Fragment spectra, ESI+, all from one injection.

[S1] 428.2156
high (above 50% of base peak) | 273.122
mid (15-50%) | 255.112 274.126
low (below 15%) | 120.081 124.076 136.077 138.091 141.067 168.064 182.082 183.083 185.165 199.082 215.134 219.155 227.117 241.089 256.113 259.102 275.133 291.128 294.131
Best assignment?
The ion is C23H30N3O5+. Observed at 205 s.
Peak formulas, by exact mass: 273.122 C15H17N2O3+ (loss of C8H13NO2) | 255.112 C15H15N2O2+ (loss of C8H15NO3) | 227.117 C14H15N2O+ | 182.082 C12H10N2+• | 138.091 C8H12NO+ | 124.076 C7H10NO+ | 120.081 C8H10N+

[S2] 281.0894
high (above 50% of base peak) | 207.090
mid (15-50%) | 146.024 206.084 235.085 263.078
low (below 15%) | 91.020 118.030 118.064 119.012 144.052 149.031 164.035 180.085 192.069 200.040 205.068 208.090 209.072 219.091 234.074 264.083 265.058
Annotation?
Ion C16H13N2O3+, likely [M+H]+ of C16H12N2O3; structure open. Observed at 228 s.
Chance of each structure for C16H12N2O3 [M+H]+: 28% 2-hydroxy-5-(1H-indol-3-ylmethylideneamino)benzoic acid, O=C(O)c1cc(N=Cc2c[nH]c3ccccc23)ccc1O | 5% O=C1C2Nc3ccccc3C2=Nc2ccccc2C1(O)O | 67% something else
Peak formulas, by exact mass: 265.058 C15H9N2O3+ (loss of CH4) | 235.085 C15H11N2O+ (loss of CH2O2) | 219.091 C15H11N2+ (loss of CH2O3) | 207.090 C14H11N2+ (loss of C2H2O3) | 206.084 C14H10N2+• | 164.035 C8H6NO3+ (loss of C8H7N) | 118.064 C8H8N+ (loss of C8H5NO3)

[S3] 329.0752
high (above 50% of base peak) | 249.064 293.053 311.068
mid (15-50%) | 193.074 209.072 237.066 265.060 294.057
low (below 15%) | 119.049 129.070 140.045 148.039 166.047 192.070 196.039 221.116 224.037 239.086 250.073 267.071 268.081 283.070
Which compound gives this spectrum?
Ion C16H13N2O6+, likely [M+H]+ of C16H12N2O6; structure open. Observed at 154 s.
Chance of each structure for C16H12N2O6 [M+H]+: 11% Actinocin, Cc1c2oc3c(C)ccc(C(=O)O)c3nc-2c(C(=O)O)c(N)c1=O | 89% something else
Peak formulas, by exact mass: 293.053 C16H9N2O4+ (loss of 2 H2O) | 283.070 C15H11N2O4+ (loss of CH2O2) | 265.060 C15H9N2O3+ (loss of CH2O2 + H2O) | 249.064 C15H9N2O2+ (loss of CH4O4) | 237.066 C14H9N2O2+ (loss of C2H4O4) | 193.074 C13H9N2+ (loss of C3H4O6) | 148.039 C8H6NO2+ (loss of C8H7NO4) | 129.070 C10H9+ | 119.049 C8H7O+

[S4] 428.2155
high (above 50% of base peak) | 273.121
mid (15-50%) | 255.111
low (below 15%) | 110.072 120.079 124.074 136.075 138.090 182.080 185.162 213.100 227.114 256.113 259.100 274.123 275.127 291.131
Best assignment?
The ion is C23H30N3O5+. Observed at 207 s.
Peak formulas, by exact mass: 291.131 C15H19N2O4+ (loss of C8H11NO) | 273.121 C15H17N2O3+ (loss of C8H13NO2) | 255.111 C15H15N2O2+ (loss of C8H15NO3) | 182.080 C9H12NO3+ | 138.090 C8H12NO+

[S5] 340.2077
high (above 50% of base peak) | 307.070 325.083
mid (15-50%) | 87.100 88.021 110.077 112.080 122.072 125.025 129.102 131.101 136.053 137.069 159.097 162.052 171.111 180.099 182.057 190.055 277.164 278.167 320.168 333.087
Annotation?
Unknown. Observed at 222 s.

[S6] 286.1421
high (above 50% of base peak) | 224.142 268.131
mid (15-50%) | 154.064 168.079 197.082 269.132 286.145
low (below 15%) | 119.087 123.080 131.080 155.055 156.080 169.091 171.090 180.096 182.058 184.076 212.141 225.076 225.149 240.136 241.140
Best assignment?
Ion C17H20NO3+, likely [M+H]+ of C17H19NO3; structure open. Observed at 238 s.
Chance of each structure for C17H19NO3 [M+H]+: 20% 1-(4-butylphenyl)-6-methyl-4-oxopyridine-3-carboxylic acid, CCCCc1ccc(-n2cc(C(=O)O)c(=O)cc2C)cc1 | 80% something else
Peak formulas, by exact mass: 286.145 C17H20NO3+ precursor | 268.131 C17H18NO2+ (loss of H2O) | 240.136 C16H18NO+ (loss of CH2O2) | 224.142 C16H18N+ (loss of CH2O3) | 197.082 C13H11NO+• | 184.076 C12H10NO+ (loss of C5H10O2) | 182.058 C12H8NO+ (loss of C5H12O2) | 168.079 C12H10N+ (loss of C5H10O3) | 156.080 C11H10N+ (loss of C6H10O3) | 154.064 C11H8N+ (loss of C6H12O3) | 123.080 C8H11O+ (loss of C9H9NO2)

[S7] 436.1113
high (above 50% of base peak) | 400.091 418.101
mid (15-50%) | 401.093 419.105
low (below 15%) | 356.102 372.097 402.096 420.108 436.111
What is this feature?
C15H15FN9O6+ fits the precursor and fragments; [M+H]+ of C15H14FN9O6. Structure not assigned. Observed at 239 s.
Peak formulas, by exact mass: 436.111 C15H15FN9O6+ precursor | 418.101 C15H13FN9O5+ (loss of H2O) | 400.091 C15H11FN9O4+ (loss of 2 H2O) | 372.097 C14H11FN9O3+ (loss of CH2O2 + H2O)

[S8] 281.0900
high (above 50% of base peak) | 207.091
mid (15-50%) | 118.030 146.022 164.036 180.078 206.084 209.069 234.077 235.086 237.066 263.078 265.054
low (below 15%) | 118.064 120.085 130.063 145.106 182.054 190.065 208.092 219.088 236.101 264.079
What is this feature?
Ion C16H13N2O3+, likely [M+H]+ of C16H12N2O3; structure open. Observed at 226 s.
Chance of each structure for C16H12N2O3 [M+H]+: 7% O=C(O)c1ccc2n(c1=O)CCc1c-2[nH]c2ccccc12 | 6% 2-hydroxy-5-(1H-indol-3-ylmethylideneamino)benzoic acid, O=C(O)c1cc(N=Cc2c[nH]c3ccccc23)ccc1O | 5% O=C1c2cc(O)c(O)cc2N=CC2Cc3ccccc3N12 | 82% something else
Peak formulas, by exact mass: 263.078 C16H11N2O2+ (loss of H2O) | 237.066 C14H9N2O2+ (loss of C2H4O) | 235.086 C15H11N2O+ (loss of CH2O2) | 234.077 C15H10N2O+• | 209.069 C13H9N2O+ (loss of C3H4O2) | 207.091 C14H11N2+ (loss of C2H2O3) | 206.084 C14H10N2+• | 190.065 C14H8N+ (loss of C2H5NO3) | 118.064 C8H8N+ (loss of C8H5NO3)

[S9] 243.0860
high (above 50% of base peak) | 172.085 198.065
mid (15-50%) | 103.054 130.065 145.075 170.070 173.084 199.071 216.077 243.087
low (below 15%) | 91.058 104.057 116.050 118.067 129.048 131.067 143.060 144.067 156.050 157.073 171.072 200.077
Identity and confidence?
[M+H]+ of C12H10N4O2. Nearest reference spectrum lumichrome, Cc1cc2nc3[nH]c(=O)[nH]c(=O)c3nc2cc1C; the fit is partial, so an isomer is as likely. Belongs to Organoheterocyclic compounds / Pteridines and derivatives. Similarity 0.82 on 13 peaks. Observed at 230 s.
Peak formulas, by exact mass: 243.087 C12H11N4O2+ precursor | 198.065 C11H8N3O+ (loss of CH3NO) | 172.085 C10H10N3+ (loss of C2HNO2) | 170.070 C10H8N3+ (loss of C2H3NO2) | 145.075 C9H9N2+ (loss of C3H2N2O2) | 143.060 C9H7N2+ (loss of C3H4N2O2) | 130.065 C9H8N+ (loss of C3H3N3O2) | 116.050 C8H6N+ (loss of C4H5N3O2) | 103.054 C8H7+ (loss of C4H4N4O2)

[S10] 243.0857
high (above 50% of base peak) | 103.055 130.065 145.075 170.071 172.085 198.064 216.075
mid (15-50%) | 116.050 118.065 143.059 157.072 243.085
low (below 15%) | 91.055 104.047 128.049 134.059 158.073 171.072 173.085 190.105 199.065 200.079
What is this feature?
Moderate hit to lumichrome, Cc1cc2nc3[nH]c(=O)[nH]c(=O)c3nc2cc1C; C12H10N4O2 as [M+H]+. The formula is firmer than the structure. Compound class: Organoheterocyclic compounds / Pteridines and derivatives. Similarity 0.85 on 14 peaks. Observed at 231 s.
Peak formulas, by exact mass: 243.085 C12H11N4O2+ precursor | 216.075 C11H10N3O2+ (loss of HCN) | 198.064 C11H8N3O+ (loss of CH3NO) | 172.085 C10H10N3+ (loss of C2HNO2) | 170.071 C10H8N3+ (loss of C2H3NO2) | 145.075 C9H9N2+ (loss of C3H2N2O2) | 143.059 C9H7N2+ (loss of C3H4N2O2) | 130.065 C9H8N+ (loss of C3H3N3O2) | 118.065 C8H8N+ (loss of C4H3N3O2) | 116.050 C8H6N+ (loss of C4H5N3O2) | 103.055 C8H7+ (loss of C4H4N4O2) | 91.055 C7H7+ (loss of C5H4N4O2)

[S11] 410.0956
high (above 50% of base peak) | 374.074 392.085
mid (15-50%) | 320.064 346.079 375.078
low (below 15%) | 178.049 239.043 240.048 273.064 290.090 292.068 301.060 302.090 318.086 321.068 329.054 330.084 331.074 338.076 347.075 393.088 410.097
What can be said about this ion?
Ion C20H16N3O7+, likely [M+H]+ of C20H15N3O7; structure open. Observed at 228 s.
Peak formulas, by exact mass: 410.097 C20H16N3O7+ precursor | 392.085 C20H14N3O6+ (loss of H2O) | 374.074 C20H12N3O5+ (loss of 2 H2O) | 346.079 C19H12N3O4+ (loss of CH2O2 + H2O) | 338.076 C17H12N3O5+ (loss of C3H4O2) | 330.084 C19H12N3O3+ (loss of CH4O4) | 320.064 C17H10N3O4+ (loss of C3H6O3) | 318.086 C18H12N3O3+ (loss of C2H4O4) | 302.090 C18H12N3O2+ (loss of C2H4O5) | 290.090 C17H12N3O2+ (loss of C3H4O5) | 273.064 C17H9N2O2+ (loss of C3H7NO5) | 240.048 C10H10NO6+ (loss of C10H6N2O) | 239.043 C13H7N2O3+ (loss of C7H9NO4) | 178.049 C9H8NO3+

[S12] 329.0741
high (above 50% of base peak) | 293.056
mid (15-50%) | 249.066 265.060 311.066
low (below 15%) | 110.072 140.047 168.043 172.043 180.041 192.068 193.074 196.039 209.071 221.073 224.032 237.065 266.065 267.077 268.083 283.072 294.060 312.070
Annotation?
Ion C16H13N2O6+, likely [M+H]+ of C16H12N2O6; structure open. Observed at 161 s.
Chance of each structure for C16H12N2O6 [M+H]+: 11% Actinocin, Cc1c2oc3c(C)ccc(C(=O)O)c3nc-2c(C(=O)O)c(N)c1=O | 89% something else
Peak formulas, by exact mass: 311.066 C16H11N2O5+ (loss of H2O) | 293.056 C16H9N2O4+ (loss of 2 H2O) | 283.072 C15H11N2O4+ (loss of CH2O2) | 265.060 C15H9N2O3+ (loss of CH2O2 + H2O) | 249.066 C15H9N2O2+ (loss of CH4O4) | 237.065 C14H9N2O2+ (loss of C2H4O4) | 209.071 C13H9N2O+ (loss of C3H4O5) | 193.074 C13H9N2+ (loss of C3H4O6)

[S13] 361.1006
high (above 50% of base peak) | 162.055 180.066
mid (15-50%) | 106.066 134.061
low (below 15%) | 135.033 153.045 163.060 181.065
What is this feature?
Ion C17H17N2O7+, likely [M+H]+ of C17H16N2O7; structure open. Observed at 228 s.
Peak formulas, by exact mass: 180.066 C9H10NO3+ (loss of C8H7NO4) | 162.055 C9H8NO2+ (loss of C8H9NO5) | 106.066 C7H8N+

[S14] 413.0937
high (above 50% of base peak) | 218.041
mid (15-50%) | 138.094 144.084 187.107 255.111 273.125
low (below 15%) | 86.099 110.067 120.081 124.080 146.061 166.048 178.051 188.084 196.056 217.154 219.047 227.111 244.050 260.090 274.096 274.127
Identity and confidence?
The ion is C18H18N2NaO8+. Another ion of the same compound would help confirm this. Observed at 178 s.
Peak formulas, by exact mass: 260.090 C14H14NO4+ (loss of C4H4NNaO4) | 218.041 C9H9NNaO4+ (loss of C9H9NO4) | 196.056 C7H11NNaO4+ | 120.081 C8H10N+

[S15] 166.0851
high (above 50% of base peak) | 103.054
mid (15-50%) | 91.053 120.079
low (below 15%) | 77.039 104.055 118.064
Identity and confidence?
Phenylalanine, C9H11NO2, [M+H]+, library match (level 2). SMILES NC(Cc1ccccc1)C(=O)O. (Organic acids and derivatives / Carboxylic acids and derivatives). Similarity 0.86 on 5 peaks. Observed at 38 s.
Peak formulas, by exact mass: 120.079 C8H10N+ phenylalanine immonium | 118.064 C8H8N+ (loss of CH4O2) | 103.054 C8H7+ (loss of CH5NO2) | 91.053 C7H7+ benzyl/tropylium | 77.039 C6H5+ phenyl

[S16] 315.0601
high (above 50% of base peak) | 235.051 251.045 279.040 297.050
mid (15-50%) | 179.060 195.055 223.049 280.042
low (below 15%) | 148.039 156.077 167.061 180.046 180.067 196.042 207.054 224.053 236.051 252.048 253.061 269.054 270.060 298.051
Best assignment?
Ion C15H11N2O6+, likely [M+H]+ of C15H10N2O6; structure open. Observed at 172 s.
Peak formulas, by exact mass: 297.050 C15H9N2O5+ (loss of H2O) | 269.054 C14H9N2O4+ (loss of CH2O2) | 253.061 C14H9N2O3+ (loss of CH2O3) | 223.049 C13H7N2O2+ (loss of C2H4O4) | 207.054 C13H7N2O+ (loss of C2H4O5) | 195.055 C12H7N2O+ (loss of C3H4O5) | 179.060 C12H7N2+ (loss of C3H4O6) | 148.039 C8H6NO2+ (loss of C7H5NO4)

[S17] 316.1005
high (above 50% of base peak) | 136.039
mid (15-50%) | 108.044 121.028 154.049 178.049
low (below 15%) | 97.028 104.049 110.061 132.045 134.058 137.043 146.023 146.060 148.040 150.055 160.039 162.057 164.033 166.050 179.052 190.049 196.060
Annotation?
Ion C13H18NO8+, likely [M+H]+ of C13H17NO8; structure open. Observed at 56 s.
Chance of each structure for C13H17NO8 [M+H]+: 18% O=C(O)c1cc(NC2OC(CO)C(O)C(O)C2O)ccc1O | 4% O=C(O)c1cccc(O)c1NC1OC(CO)C(O)C(O)C1O (in silico) | 78% something else
Peak formulas, by exact mass: 196.060 C9H10NO4+ (loss of C4H8O4) | 190.049 C10H8NO3+ (loss of C3H10O5) | 178.049 C9H8NO3+ (loss of C4H10O5) | 166.050 C8H8NO3+ (loss of C5H10O5) | 164.033 C8H6NO3+ (loss of C5H12O5) | 160.039 C9H6NO2+ (loss of C4H12O6) | 154.049 C7H8NO3+ (loss of C6H10O5) | 150.055 C8H8NO2+ (loss of C5H10O6) | 148.040 C8H6NO2+ (loss of C5H12O6) | 146.060 C9H8NO+ (loss of C4H10O7) | 136.039 C7H6NO2+ (loss of C6H12O6) | 134.058 C8H8NO+ (loss of C5H10O7) | 121.028 C7H5O2+ (loss of C6H13NO6) | 108.044 C6H6NO+ | 104.049 C7H6N+ | 97.028 C5H5O2+

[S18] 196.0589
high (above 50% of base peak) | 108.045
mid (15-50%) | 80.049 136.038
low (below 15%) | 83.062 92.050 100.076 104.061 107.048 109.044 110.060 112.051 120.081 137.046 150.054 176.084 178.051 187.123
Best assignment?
The ion is C9H10NO4+. Class: Benzene and substituted derivatives. Observed at 165 s.
Peak formulas, by exact mass: 136.038 C7H6NO2+ (loss of C2H4O2) | 108.045 C6H6NO+ (loss of C3H4O3) | 80.049 C5H6N+ (loss of C4H4O4)

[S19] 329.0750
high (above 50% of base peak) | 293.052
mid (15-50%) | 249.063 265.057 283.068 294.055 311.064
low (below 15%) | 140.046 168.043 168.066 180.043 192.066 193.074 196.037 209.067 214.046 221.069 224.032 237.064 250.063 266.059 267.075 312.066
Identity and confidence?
Ion C16H13N2O6+, likely [M+H]+ of C16H12N2O6; structure open. Observed at 162 s.
Chance of each structure for C16H12N2O6 [M+H]+: 11% Actinocin, Cc1c2oc3c(C)ccc(C(=O)O)c3nc-2c(C(=O)O)c(N)c1=O | 89% something else
Peak formulas, by exact mass: 311.064 C16H11N2O5+ (loss of H2O) | 293.052 C16H9N2O4+ (loss of 2 H2O) | 267.075 C15H11N2O3+ (loss of CH2O3) | 265.057 C12H11NO6+• | 249.063 C12H11NO5+• | 237.064 C14H9N2O2+ (loss of C2H4O4) | 221.069 C14H9N2O+ (loss of C2H4O5) | 193.074 C13H9N2+ (loss of C3H4O6) | 192.066 C10H10NO3+ (loss of C6H3NO3)

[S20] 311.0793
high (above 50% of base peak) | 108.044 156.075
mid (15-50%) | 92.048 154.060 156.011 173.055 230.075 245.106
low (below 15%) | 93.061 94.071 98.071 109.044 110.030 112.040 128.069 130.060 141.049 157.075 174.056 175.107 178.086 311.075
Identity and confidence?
C12H14N4O4S, [M+H]+: Sulfadimethoxine or an isomer (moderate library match). COc1cc(NS(=O)(=O)c2ccc(N)cc2)nc(OC)n1 Ambiguous: Sulfadoxine (COc1ncnc(NS(=O)(=O)c2ccc(N)cc2)c1OC) fits too. Class: Benzene and substituted derivatives. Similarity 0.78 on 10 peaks. Observed at 259 s.
Peak formulas, by exact mass: 173.055 C6H9N2O4+ (loss of C6H6N2S) | 156.075 C6H10N3O2+ (loss of C6H5NO2S) | 156.011 C6H6NO2S+ (loss of C6H9N3O2) | 154.060 C6H8N3O2+ (loss of C6H7NO2S) | 141.049 C6H9N2S+ (loss of C6H6N2O4) | 108.044 C6H6NO+ | 92.048 C6H6N+

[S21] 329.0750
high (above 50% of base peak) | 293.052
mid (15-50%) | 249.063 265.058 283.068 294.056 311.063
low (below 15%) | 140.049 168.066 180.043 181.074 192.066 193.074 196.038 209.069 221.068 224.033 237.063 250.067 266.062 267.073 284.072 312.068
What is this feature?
Ion C16H13N2O6+, likely [M+H]+ of C16H12N2O6; structure open. Observed at 166 s.
Chance of each structure for C16H12N2O6 [M+H]+: 11% Actinocin, Cc1c2oc3c(C)ccc(C(=O)O)c3nc-2c(C(=O)O)c(N)c1=O | 89% something else
Peak formulas, by exact mass: 311.063 C16H11N2O5+ (loss of H2O) | 293.052 C16H9N2O4+ (loss of 2 H2O) | 265.058 C15H9N2O3+ (loss of CH2O2 + H2O) | 249.063 C15H9N2O2+ (loss of CH4O4) | 237.063 C14H9N2O2+ (loss of C2H4O4) | 209.069 C13H9N2O+ (loss of C3H4O5) | 193.074 C13H9N2+ (loss of C3H4O6)

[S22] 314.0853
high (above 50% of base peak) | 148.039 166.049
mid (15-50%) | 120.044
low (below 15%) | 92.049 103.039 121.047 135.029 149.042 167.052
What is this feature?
Ion C13H16NO8+, likely [M+H]+ of C13H15NO8; structure open. Observed at 196 s.
Peak formulas, by exact mass: 166.049 C8H8NO3+ (loss of C5H8O5) | 148.039 C8H6NO2+ (loss of C5H10O6) | 135.029 C4H7O5+ (loss of C9H9NO3) | 120.044 C7H6NO+ (loss of C6H10O7) | 92.049 C6H6N+

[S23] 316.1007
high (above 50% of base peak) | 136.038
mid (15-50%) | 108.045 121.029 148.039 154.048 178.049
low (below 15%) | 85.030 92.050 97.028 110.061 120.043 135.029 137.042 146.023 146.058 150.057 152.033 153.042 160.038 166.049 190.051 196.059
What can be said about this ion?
Ion C13H18NO8+, likely [M+H]+ of C13H17NO8; structure open. Observed at 55 s.
Chance of each structure for C13H17NO8 [M+H]+: 18% O=C(O)c1cc(NC2OC(CO)C(O)C(O)C2O)ccc1O | 4% O=C(O)c1cccc(O)c1NC1OC(CO)C(O)C(O)C1O (in silico) | 78% something else
Peak formulas, by exact mass: 196.059 C9H10NO4+ (loss of C4H8O4) | 178.049 C9H8NO3+ (loss of C4H10O5) | 166.049 C8H8NO3+ (loss of C5H10O5) | 160.038 C9H6NO2+ (loss of C4H12O6) | 154.048 C7H8NO3+ (loss of C6H10O5) | 152.033 C7H6NO3+ (loss of C6H12O5) | 148.039 C8H6NO2+ (loss of C5H12O6) | 136.038 C7H6NO2+ (loss of C6H12O6) | 135.029 C4H7O5+ (loss of C9H11NO3) | 121.029 C7H5O2+ (loss of C6H13NO6) | 120.043 C7H6NO+ (loss of C6H12O7) | 110.061 C6H8NO+ | 108.045 C6H6NO+ | 97.028 C5H5O2+ | 92.050 C6H6N+

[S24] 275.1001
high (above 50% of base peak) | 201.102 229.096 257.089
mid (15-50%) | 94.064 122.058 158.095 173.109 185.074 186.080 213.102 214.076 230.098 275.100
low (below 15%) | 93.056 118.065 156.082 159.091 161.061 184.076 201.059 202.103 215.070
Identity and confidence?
Ion C14H15N2O4+, likely [M+H]+ of C14H14N2O4; structure open. Observed at 274 s.
Peak formulas, by exact mass: 275.100 C14H15N2O4+ precursor | 257.089 C14H13N2O3+ (loss of H2O) | 229.096 C13H13N2O2+ (loss of CH2O2) | 215.070 C13H11O3+ (loss of CH4N2O) | 213.102 C13H13N2O+ (loss of CH2O3) | 201.102 C12H13N2O+ (loss of C2H2O3) | 184.076 C12H10NO+ (loss of C2H5NO3) | 159.091 C10H11N2+ (loss of C4H4O4) | 158.095 C11H12N+ (loss of C3H3NO4) | 118.065 C8H8N+ (loss of C6H7NO4) | 94.064 C6H8N+ (loss of C8H7NO4)

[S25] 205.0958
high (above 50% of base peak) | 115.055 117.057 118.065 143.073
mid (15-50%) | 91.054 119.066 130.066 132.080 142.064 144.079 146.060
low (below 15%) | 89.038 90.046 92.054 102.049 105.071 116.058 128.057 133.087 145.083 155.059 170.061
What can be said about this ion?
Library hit: Tryptophan; C11H12N2O2; [M+H]+; NC(Cc1c[nH]c2ccccc12)C(=O)O. Compound class: Organoheterocyclic compounds / Indoles and derivatives. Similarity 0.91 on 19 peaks. Observed at 149 s.
Peak formulas, by exact mass: 155.059 C10H7N2+ (loss of CH6O2) | 146.060 C9H8NO+ (loss of C2H5NO) | 144.079 C10H10N+ (loss of CH3NO2) | 143.073 C10H9N+• | 142.064 C10H8N+ (loss of CH5NO2) | 132.080 C9H10N+ (loss of C2H3NO2) | 118.065 C8H8N+ (loss of C3H5NO2) | 117.057 C8H7N+• | 115.055 C9H7+ (loss of C2H6N2O2) | 91.054 C7H7+ (loss of C4H6N2O2) | 89.038 C7H5+ (loss of C4H8N2O2)

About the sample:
The study covers: Homo sapiens, Bacteria
Mass spectrometer: Orbitrap Fusion
Study design: Fecal samples from patients with ulcerative colitis of varying endoscopic severity were profiled by metabolomics and TMT metaproteomics. The design compares severity groups (UC 1 to 5) based on clinical endoscopic scores.
Preparation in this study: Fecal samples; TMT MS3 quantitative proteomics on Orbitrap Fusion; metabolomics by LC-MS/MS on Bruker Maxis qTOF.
Project: UC Severity Multiomics MSV000082094
